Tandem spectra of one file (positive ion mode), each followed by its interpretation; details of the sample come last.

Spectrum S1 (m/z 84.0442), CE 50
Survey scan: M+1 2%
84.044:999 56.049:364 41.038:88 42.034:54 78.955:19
Ion formula C4H6NO+; adduct and structure open. Possibly formed in the source. RT = 661 s

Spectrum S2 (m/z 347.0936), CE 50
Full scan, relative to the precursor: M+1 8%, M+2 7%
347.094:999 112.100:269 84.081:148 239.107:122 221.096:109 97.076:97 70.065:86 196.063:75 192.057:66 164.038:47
Ion C10H23N2O7S2+, likely [M+H]+ of C10H22N2O7S2; structure open. Likely class: Diazinanes. RT = 675 s.
Chance of each structure for C10H22N2O7S2 [M+H]+: O=S(=O)(O)CCOCCN1CCN(CCS(=O)(=O)O)CC1 (in silico): 0.21; O=S(=O)(O)CCOS(=O)(=O)CCN1CCN(CCO)CC1: 0.05; something else: 0.74

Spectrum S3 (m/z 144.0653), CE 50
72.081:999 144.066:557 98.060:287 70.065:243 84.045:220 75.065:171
Ion formula C6H10NO3+; adduct and structure open. RT = 676 s

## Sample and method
Mass spectrometer: Thermo Orbitrap Exploris 240
Run type: pooled QC
This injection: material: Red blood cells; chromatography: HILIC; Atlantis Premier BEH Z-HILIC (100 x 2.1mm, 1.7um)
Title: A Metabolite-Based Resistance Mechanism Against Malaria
